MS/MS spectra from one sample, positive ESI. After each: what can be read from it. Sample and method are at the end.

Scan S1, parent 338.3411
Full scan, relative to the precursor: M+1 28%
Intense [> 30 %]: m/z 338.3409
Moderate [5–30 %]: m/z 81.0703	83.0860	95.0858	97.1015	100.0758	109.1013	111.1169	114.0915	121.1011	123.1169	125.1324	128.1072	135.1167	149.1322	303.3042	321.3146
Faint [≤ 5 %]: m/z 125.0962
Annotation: Ion C22H44NO+, likely [M+H]+ of C22H43NO; structure open. Likely class: Fatty Acyls. Confidence 0.98. Retention time: 444 s. Energy setting: 25.
Annotated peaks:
  338.3409 = C22H44NO+ (precursor)
  321.3146 = C22H41O+ (loss of NH3)
  303.3042 = C22H39+ (loss of H2O + NH3)
  149.1322 = C11H17+
  135.1167 = C10H15+
  128.1072 = C7H14NO+
  125.1324 = C9H17+
  125.0962 = C8H13O+
  123.1169 = C9H15+
  121.1011 = C9H13+
  114.0915 = C6H12NO+
  111.1169 = C8H15+
  109.1013 = C8H13+
  100.0758 = C5H10NO+
  97.1015 = C7H13+
  95.0858 = C7H11+
  83.0860 = C6H11+
  81.0703 = C6H9+

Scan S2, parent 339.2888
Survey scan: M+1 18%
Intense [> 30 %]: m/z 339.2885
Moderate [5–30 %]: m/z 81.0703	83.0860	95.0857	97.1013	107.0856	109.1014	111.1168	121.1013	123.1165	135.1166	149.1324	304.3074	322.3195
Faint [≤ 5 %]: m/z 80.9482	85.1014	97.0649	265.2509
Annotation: The ion is C21H39O3+. Likely class: Glycerolipids. Confidence 1.00. Retention time: 443 s. Energy setting: 25.
Annotated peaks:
  339.2885 = C21H39O3+ (precursor)
  149.1324 = C11H17+
  135.1166 = C10H15+
  123.1165 = C9H15+
  121.1013 = C9H13+
  111.1168 = C8H15+
  109.1014 = C8H13+
  107.0856 = C8H11+
  97.1013 = C7H13+
  97.0649 = C6H9O+
  95.0857 = C7H11+
  85.1014 = C6H13+
  83.0860 = C6H11+
  81.0703 = C6H9+

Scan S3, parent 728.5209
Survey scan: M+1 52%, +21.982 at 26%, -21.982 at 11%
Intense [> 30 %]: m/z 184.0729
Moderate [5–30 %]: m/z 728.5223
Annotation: Lipid PC 32:3 (C40H74NO8P, [M+H]+); chains and positions are not fixed. Confidence 0.97. Retention time: 442 s. Energy setting: 25.
Annotated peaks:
  728.5223 = C40H75NO8P+ (precursor)
  184.0729 = C5H15NO4P+

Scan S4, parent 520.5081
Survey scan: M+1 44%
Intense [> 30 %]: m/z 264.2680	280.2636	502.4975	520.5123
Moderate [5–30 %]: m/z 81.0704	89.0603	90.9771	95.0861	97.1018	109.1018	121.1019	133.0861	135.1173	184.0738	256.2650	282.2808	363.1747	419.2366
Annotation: [M+H-H2O]+ of Cer 18:1;O2/16:0, C34H67NO3 (rule-based lipid annotation). Double-bond positions are not determined. Retention time: 443 s. Energy setting: 25.
Annotated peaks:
  520.5123 = C34H66NO2+ (precursor)
  502.4975 = C34H64NO+ (loss of H2O)
  280.2636 = C18H34NO+
  264.2680 = C18H34N+
  135.1173 = C10H15+
  121.1019 = C9H13+
  109.1018 = C8H13+
  97.1018 = C7H13+
  95.0861 = C7H11+
  81.0704 = C6H9+

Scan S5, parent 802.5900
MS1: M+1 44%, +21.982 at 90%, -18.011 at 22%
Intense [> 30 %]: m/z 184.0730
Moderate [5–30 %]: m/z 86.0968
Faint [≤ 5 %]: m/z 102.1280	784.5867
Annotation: Lipid PC 36:2;O (C44H84NO9P, [M+H]+); chains and positions are not fixed. Confidence 0.92. Retention time: 438 s. Energy setting: 25.
Annotated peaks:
  784.5867 = C44H83NO8P+ (loss of H2O)
  184.0730 = C5H15NO4P+
  102.1280 = C6H16N+
  86.0968 = C5H12N+

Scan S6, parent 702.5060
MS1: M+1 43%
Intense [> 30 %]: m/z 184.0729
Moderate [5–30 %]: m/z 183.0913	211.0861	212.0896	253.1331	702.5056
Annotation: [M+H]+ of PC 30:2, C38H72NO8P (rule-based lipid annotation). Retention time: 439 s. Energy setting: 25.
Annotated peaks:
  702.5056 = C38H73NO8P+ (precursor)
  184.0729 = C5H15NO4P+

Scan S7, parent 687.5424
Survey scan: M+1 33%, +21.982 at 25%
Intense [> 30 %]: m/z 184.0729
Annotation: Ion C38H76N2O6P+, likely [M+H]+ of C38H75N2O6P; structure open. Likely class: Sphingolipids. Confidence 0.99. Retention time: 437 s. Energy setting: 25.
Annotated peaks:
  184.0729 = C5H15NO4P+

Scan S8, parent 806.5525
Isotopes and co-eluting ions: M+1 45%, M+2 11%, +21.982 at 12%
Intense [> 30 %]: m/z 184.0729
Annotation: The ion is C42H81NO11P+. Likely class: Glycerophospholipids. Confidence 0.96. Retention time: 443 s. Energy setting: 25.
Annotated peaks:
  184.0729 = C5H15NO4P+

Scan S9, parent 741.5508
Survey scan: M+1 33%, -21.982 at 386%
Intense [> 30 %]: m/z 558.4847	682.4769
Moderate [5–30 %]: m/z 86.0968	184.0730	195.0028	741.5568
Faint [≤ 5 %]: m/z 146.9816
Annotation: Ion C39H79N2NaO7P+, likely [M+Na]+ of C39H79N2O7P; structure open. Likely class: Sphingolipids. Confidence 0.96. Retention time: 438 s. Energy setting: 25.
Annotated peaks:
  741.5568 = C39H79N2NaO7P+ (precursor)
  682.4769 = C36H70NNaO7P+ (loss of C3H9N)
  558.4847 = C34H65NNaO3+
  146.9816 = C2H5NaO4P+
  86.0968 = C5H12N+

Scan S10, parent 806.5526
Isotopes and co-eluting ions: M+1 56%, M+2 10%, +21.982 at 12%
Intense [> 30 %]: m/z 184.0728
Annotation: The ion is C42H81NO11P+. Likely class: Glycerophospholipids. Confidence 0.96. Retention time: 436 s. Energy setting: 25.
Annotated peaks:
  184.0728 = C5H15NO4P+

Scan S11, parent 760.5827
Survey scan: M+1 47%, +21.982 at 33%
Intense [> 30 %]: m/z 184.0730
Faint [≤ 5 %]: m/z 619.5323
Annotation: phosphatidylcholine; PC 34:1; C42H82NO8P; [M+H]+. Retention time: 441 s. Energy setting: 25.
Annotated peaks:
  184.0730 = C5H15NO4P+

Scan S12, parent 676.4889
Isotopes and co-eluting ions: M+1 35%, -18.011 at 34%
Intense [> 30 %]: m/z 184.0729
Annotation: Lipid PC 28:1 (C36H70NO8P, [M+H]+); chains and positions are not fixed. Confidence 0.99. Retention time: 440 s. Energy setting: 25.
Annotated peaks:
  184.0729 = C5H15NO4P+

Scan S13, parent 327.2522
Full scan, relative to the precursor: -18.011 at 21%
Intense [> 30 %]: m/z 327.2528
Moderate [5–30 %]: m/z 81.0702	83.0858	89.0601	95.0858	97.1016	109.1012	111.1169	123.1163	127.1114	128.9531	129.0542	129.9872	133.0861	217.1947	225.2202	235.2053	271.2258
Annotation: The ion is C19H35O4+. Confidence 0.97. Retention time: 440 s. Energy setting: 25.
Annotated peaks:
  327.2528 = C19H35O4+ (precursor)
  235.2053 = C16H27O+ (loss of C3H8O3)
  217.1947 = C16H25+
  129.0542 = C6H9O3+
  127.1114 = C8H15O+
  123.1163 = C9H15+
  111.1169 = C8H15+
  109.1012 = C8H13+
  97.1016 = C7H13+
  95.0858 = C7H11+
  83.0858 = C6H11+
  81.0702 = C6H9+

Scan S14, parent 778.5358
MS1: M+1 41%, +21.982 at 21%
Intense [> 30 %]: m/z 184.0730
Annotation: Ion C44H77NO8P+, likely [M+H]+ of C44H76NO8P; structure open. Likely class: Glycerophospholipids. Confidence 0.97. Retention time: 443 s. Energy setting: 25.
Annotated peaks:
  184.0730 = C5H15NO4P+

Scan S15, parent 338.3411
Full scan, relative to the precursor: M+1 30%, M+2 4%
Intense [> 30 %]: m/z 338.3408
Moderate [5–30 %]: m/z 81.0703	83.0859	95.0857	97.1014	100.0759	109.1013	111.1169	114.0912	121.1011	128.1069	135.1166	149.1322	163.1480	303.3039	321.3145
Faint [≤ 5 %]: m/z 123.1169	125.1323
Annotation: Ion C22H44NO+, likely [M+H]+ of C22H43NO; structure open. Likely class: Fatty Acyls. Confidence 0.99. Retention time: 437 s. Energy setting: 25.
Annotated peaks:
  338.3408 = C22H44NO+ (precursor)
  321.3145 = C22H41O+ (loss of NH3)
  303.3039 = C22H39+ (loss of H2O + NH3)
  163.1480 = C12H19+
  149.1322 = C11H17+
  135.1166 = C10H15+
  128.1069 = C7H14NO+
  125.1323 = C9H17+
  123.1169 = C9H15+
  121.1011 = C9H13+
  114.0912 = C6H12NO+
  111.1169 = C8H15+
  109.1013 = C8H13+
  100.0759 = C5H10NO+
  97.1014 = C7H13+
  95.0857 = C7H11+
  83.0859 = C6H11+
  81.0703 = C6H9+

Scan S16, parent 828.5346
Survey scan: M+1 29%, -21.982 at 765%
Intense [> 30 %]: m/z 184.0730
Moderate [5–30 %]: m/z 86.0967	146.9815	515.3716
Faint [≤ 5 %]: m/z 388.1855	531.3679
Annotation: The ion is C42H80NNaO11P+. Another ion of the same compound would help confirm this. Confidence 0.91. Retention time: 440 s. Energy setting: 25.
Annotated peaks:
  388.1855 = C16H32NNaO6P+
  146.9815 = C2H5NaO4P+
  86.0967 = C5H12N+

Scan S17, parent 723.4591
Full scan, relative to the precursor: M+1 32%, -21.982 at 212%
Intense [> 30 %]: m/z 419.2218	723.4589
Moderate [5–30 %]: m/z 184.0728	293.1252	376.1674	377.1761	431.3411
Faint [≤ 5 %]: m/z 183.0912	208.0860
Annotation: No annotation. Retention time: 440 s. Energy setting: 25.

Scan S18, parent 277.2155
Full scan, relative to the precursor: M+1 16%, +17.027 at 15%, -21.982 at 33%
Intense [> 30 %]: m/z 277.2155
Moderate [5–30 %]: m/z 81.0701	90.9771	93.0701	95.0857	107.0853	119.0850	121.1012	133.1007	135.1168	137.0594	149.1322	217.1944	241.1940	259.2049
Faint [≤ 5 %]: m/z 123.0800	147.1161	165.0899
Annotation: The ion is C18H29O2+. Confidence 1.00. Retention time: 439 s. Energy setting: 25.
Annotated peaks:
  277.2155 = C18H29O2+ (precursor)
  259.2049 = C18H27O+ (loss of H2O)
  217.1944 = C16H25+ (loss of C2H4O2)
  149.1322 = C11H17+
  147.1161 = C11H15+
  137.0594 = C8H9O2+
  135.1168 = C10H15+
  133.1007 = C10H13+
  123.0800 = C8H11O+
  121.1012 = C9H13+
  119.0850 = C9H11+
  107.0853 = C8H11+
  95.0857 = C7H11+
  93.0701 = C7H9+
  81.0701 = C6H9+

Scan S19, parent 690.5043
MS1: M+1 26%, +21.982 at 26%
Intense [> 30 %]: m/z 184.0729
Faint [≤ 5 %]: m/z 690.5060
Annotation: The ion is C37H73NO8P+. Likely class: Glycerophospholipids. Confidence 0.99. Retention time: 443 s. Energy setting: 25.
Annotated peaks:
  690.5060 = C37H73NO8P+ (precursor)
  184.0729 = C5H15NO4P+

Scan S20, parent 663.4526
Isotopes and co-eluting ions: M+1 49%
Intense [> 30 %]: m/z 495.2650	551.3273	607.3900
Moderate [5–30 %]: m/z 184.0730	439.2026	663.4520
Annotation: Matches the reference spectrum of Tris(2,4-di-tert-butylphenyl)phosphate. Formula C42H63O4P, ion [M+H]+, structure CC(C)(C)c1ccc(OP(=O)(Oc2ccc(C(C)(C)C)cc2C(C)(C)C)Oc2ccc(C(C)(C)C)cc2C(C)(C)C)c(C(C)(C)C)c1. Compound class: Organic phosphoric acids and derivatives. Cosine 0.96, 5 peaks. Retention time: 440 s. Energy setting: 25.
Annotated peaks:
  663.4520 = C42H64O4P+ (precursor)
  607.3900 = C38H56O4P+ (loss of C4H8)
  551.3273 = C34H48O4P+
  495.2650 = C30H40O4P+
  439.2026 = C26H32O4P+

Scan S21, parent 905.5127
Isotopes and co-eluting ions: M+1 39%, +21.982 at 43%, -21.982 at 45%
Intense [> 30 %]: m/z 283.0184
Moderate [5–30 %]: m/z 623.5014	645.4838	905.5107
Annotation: Lipid PI 38:6 (C47H79O13P, [M+Na]+); chains and positions are not fixed. Confidence 0.97. Retention time: 443 s. Energy setting: 25.
Annotated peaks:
  905.5107 = C47H79NaO13P+ (precursor)
  283.0184 = C6H13NaO9P+

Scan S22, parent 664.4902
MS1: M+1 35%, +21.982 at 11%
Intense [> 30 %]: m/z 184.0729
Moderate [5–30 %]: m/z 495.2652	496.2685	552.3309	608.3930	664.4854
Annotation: [M+H]+ of PC 27:0, C35H70NO8P (rule-based lipid annotation). Retention time: 438 s. Energy setting: 25.
Annotated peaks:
  664.4854 = C35H71NO8P+ (precursor)
  184.0729 = C5H15NO4P+

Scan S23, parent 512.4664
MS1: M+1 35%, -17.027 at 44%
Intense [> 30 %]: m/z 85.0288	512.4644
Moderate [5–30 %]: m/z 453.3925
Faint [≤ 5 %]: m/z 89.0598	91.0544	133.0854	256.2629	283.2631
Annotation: Level 3: CAR 24:0 | C31H61NO4 | [M+H]+. Branching and the place of the chain on the backbone are not determined. Retention time: 444 s. Energy setting: 25.
Annotated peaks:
  512.4644 = C31H62NO4+ (precursor)
  283.2631 = C18H35O2+
  256.2629 = C16H34NO+
  91.0544 = C7H7+
  85.0288 = C4H5O2+

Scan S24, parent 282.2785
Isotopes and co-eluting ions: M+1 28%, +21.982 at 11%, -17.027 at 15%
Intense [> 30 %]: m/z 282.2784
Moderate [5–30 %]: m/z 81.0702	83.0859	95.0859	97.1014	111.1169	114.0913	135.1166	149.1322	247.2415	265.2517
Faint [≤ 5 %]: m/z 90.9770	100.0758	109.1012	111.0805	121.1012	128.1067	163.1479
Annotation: The ion is C18H36NO+. Confidence 0.99. Retention time: 442 s. Energy setting: 25.
Annotated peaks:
  282.2784 = C18H36NO+ (precursor)
  247.2415 = C18H31+ (loss of H2O + NH3)
  149.1322 = C11H17+
  135.1166 = C10H15+
  128.1067 = C7H14NO+
  121.1012 = C9H13+
  114.0913 = C6H12NO+
  111.1169 = C8H15+
  111.0805 = C7H11O+
  109.1012 = C8H13+
  100.0758 = C5H10NO+
  97.1014 = C7H13+
  95.0859 = C7H11+
  83.0859 = C6H11+
  81.0702 = C6H9+

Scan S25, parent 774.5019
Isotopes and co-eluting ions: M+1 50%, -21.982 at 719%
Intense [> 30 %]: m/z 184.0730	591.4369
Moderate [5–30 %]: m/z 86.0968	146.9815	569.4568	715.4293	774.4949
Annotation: The ion is C42H74NNaO8P+. Likely class: Glycerophospholipids. Confidence 0.96. Retention time: 444 s. Energy setting: 25.
Annotated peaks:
  715.4293 = C39H65NaO8P+ (loss of C3H9N)
  569.4568 = C37H61O4+
  146.9815 = C2H5NaO4P+
  86.0968 = C5H12N+

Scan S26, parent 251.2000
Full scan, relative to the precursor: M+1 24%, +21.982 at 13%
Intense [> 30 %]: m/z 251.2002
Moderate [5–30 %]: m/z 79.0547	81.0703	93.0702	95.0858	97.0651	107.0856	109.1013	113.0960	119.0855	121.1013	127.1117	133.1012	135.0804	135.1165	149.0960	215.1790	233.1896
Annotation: The ion is C16H27O2+. Confidence 1.00. Retention time: 444 s. Energy setting: 25.
Annotated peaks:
  251.2002 = C16H27O2+ (precursor)
  233.1896 = C16H25O+ (loss of H2O)
  215.1790 = C16H23+ (loss of 2 H2O)
  149.0960 = C10H13O+
  135.1165 = C10H15+
  135.0804 = C9H11O+
  133.1012 = C10H13+
  127.1117 = C8H15O+
  121.1013 = C9H13+
  119.0855 = C9H11+
  113.0960 = C7H13O+
  109.1013 = C8H13+
  107.0856 = C8H11+
  97.0651 = C6H9O+
  95.0858 = C7H11+
  93.0702 = C7H9+
  81.0703 = C6H9+
  79.0547 = C6H7+

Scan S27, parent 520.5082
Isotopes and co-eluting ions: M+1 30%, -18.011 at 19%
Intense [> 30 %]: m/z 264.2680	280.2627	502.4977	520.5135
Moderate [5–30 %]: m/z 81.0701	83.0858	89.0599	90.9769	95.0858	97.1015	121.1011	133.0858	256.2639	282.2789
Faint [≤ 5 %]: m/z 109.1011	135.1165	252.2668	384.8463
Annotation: Level 3: Cer 18:1;O2/16:0 | C34H67NO3 | [M+H-H2O]+. Retention time: 436 s. Energy setting: 25.
Annotated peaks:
  520.5135 = C34H66NO2+ (precursor)
  502.4977 = C34H64NO+ (loss of H2O)
  282.2789 = C18H36NO+
  280.2627 = C18H34NO+
  264.2680 = C18H34N+
  256.2639 = C16H34NO+
  135.1165 = C10H15+
  121.1011 = C9H13+
  109.1011 = C8H13+
  97.1015 = C7H13+
  95.0858 = C7H11+
  83.0858 = C6H11+
  81.0701 = C6H9+

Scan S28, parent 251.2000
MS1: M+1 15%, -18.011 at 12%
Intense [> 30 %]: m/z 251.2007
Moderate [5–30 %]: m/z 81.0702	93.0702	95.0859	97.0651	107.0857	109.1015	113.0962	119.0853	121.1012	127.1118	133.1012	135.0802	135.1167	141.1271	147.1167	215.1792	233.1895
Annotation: The ion is C16H27O2+. Confidence 1.00. Retention time: 437 s. Energy setting: 25.
Annotated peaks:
  251.2007 = C16H27O2+ (precursor)
  233.1895 = C16H25O+ (loss of H2O)
  215.1792 = C16H23+ (loss of 2 H2O)
  147.1167 = C11H15+
  141.1271 = C9H17O+
  135.1167 = C10H15+
  135.0802 = C9H11O+
  133.1012 = C10H13+
  127.1118 = C8H15O+
  121.1012 = C9H13+
  119.0853 = C9H11+
  113.0962 = C7H13O+
  109.1015 = C8H13+
  107.0857 = C8H11+
  97.0651 = C6H9O+
  95.0859 = C7H11+
  93.0702 = C7H9+
  81.0702 = C6H9+

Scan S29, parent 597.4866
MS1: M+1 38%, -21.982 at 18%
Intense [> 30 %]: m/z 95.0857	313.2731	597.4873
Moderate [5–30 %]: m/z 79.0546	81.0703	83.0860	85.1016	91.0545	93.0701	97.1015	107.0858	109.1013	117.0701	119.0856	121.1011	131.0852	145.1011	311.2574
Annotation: The ion is C39H65O4+. Confidence 0.93. Retention time: 438 s. Energy setting: 25.
Annotated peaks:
  597.4873 = C39H65O4+ (precursor)
  313.2731 = C19H37O3+
  311.2574 = C19H35O3+
  145.1011 = C11H13+
  131.0852 = C10H11+
  121.1011 = C9H13+
  119.0856 = C9H11+
  117.0701 = C9H9+
  109.1013 = C8H13+
  107.0858 = C8H11+
  97.1015 = C7H13+
  95.0857 = C7H11+
  93.0701 = C7H9+
  91.0545 = C7H7+
  85.1016 = C6H13+
  83.0860 = C6H11+
  81.0703 = C6H9+
  79.0546 = C6H7+

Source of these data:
Organism or sample type: Homo sapiens
Mass spectrometer: ABI Sciex 6600 TripleTOF
Study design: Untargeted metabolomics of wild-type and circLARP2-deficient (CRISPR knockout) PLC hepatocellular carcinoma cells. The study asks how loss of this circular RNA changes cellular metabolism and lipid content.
Genotype: circLARP2 knockout
Material: Cultured cells
Strain: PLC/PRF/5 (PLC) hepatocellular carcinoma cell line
Sample: chromatography: HILIC; ACQUITY UPLC BEH Amide (100 x 2.1mm,1.7um)
Project: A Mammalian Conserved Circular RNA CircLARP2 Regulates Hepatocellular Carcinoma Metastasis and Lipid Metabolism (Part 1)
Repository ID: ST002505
